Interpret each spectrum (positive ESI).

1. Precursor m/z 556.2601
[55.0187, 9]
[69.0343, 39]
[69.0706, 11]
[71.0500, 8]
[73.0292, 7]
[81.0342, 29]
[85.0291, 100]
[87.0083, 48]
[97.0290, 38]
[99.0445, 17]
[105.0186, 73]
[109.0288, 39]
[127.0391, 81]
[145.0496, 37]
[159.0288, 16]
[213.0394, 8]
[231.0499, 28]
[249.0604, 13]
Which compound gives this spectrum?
C23H42NO14+; most likely C23H38O14 as [M+NH4]+. No structure assigned. Estimated probability 0.99. Energy setting: 27.5.
Assigned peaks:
249.0604: C9H13O8+
231.0499: C9H11O7+
213.0394: C9H9O6+
159.0288: C6H7O5+
145.0496: C6H9O4+
127.0391: C6H7O3+
109.0288: C6H5O2+
105.0186: C3H5O4+
99.0445: C5H7O2+
97.0290: C5H5O2+
87.0083: C3H3O3+
85.0291: C4H5O2+
81.0342: C5H5O+
73.0292: C3H5O2+
71.0500: C4H7O+
69.0706: C5H9+
69.0343: C4H5O+
55.0187: C3H3O+

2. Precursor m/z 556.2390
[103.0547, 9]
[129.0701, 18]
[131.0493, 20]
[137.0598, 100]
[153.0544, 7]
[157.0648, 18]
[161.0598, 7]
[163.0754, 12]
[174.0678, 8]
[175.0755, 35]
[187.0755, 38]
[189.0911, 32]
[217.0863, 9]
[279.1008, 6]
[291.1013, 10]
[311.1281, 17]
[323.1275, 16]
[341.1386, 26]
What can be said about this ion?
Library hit: COc1cc(C(O)C2COC(c3ccc(OC4OC(CO)C(O)C(O)C4O)c(OC)c3)C2CO)ccc1O; C26H34O12; [M+NH4]+. Ambiguous: Olivil 4'-O-glucoside (COc1cc(C2OCC(O)(Cc3ccc(OC4OC(CO)C(O)C(O)C4O)c(OC)c3)C2CO)ccc1O) fits too. Class: Lignans, neolignans and related compounds / Lignan glycosides. Energy setting: 27.5.
Assigned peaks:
217.0863: C13H13O3+
189.0911: C12H13O2+
187.0755: C12H11O2+
175.0755: C11H11O2+
163.0754: C10H11O2+
161.0598: C10H9O2+
157.0648: C11H9O+
153.0544: C8H9O3+
137.0598: C8H9O2+
131.0493: C9H7O+
129.0701: C10H9+
103.0547: C8H7+

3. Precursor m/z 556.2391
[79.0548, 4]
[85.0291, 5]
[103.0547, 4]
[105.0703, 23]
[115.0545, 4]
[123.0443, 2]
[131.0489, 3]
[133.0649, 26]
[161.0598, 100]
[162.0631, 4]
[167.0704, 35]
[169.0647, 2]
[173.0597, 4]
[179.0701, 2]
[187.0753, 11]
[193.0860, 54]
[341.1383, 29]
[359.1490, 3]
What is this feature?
C26H38NO12+; most likely C26H34O12 as [M+NH4]+. No structure assigned. Estimated probability 0.99. Energy setting: 27.5.
Assigned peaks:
193.0860: C11H13O3+
187.0753: C12H11O2+
167.0704: C9H11O3+
161.0598: C10H9O2+
133.0649: C9H9O+
105.0703: C8H9+
103.0547: C8H7+
85.0291: C4H5O2+

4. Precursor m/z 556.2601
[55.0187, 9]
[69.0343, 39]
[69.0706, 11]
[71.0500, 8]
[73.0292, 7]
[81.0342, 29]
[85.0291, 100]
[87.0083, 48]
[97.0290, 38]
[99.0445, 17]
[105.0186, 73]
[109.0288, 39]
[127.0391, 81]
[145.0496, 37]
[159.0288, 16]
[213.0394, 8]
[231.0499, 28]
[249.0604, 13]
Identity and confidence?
C23H42NO14+; most likely C23H38O14 as [M+NH4]+. No structure assigned. Estimated probability 0.99. Energy setting: 27.5.
Assigned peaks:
249.0604: C9H13O8+
231.0499: C9H11O7+
213.0394: C9H9O6+
159.0288: C6H7O5+
145.0496: C6H9O4+
127.0391: C6H7O3+
109.0288: C6H5O2+
105.0186: C3H5O4+
99.0445: C5H7O2+
97.0290: C5H5O2+
87.0083: C3H3O3+
85.0291: C4H5O2+
81.0342: C5H5O+
73.0292: C3H5O2+
71.0500: C4H7O+
69.0706: C5H9+
69.0343: C4H5O+
55.0187: C3H3O+

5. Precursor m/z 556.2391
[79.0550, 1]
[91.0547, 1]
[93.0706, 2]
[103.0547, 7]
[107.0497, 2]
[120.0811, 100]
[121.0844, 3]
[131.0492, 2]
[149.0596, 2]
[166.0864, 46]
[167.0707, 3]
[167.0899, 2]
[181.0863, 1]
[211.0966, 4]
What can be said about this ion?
Level 4: C26H38NO12+. Energy setting: 27.5.
Assigned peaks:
166.0864: C9H12NO2+
103.0547: C8H7+

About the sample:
Study organism: Platycodon grandiflorus
Acquired on: Q Exactive
Title: Reference metabolome of Platycodon grandiflorus, several tissues, redundant spectra removed
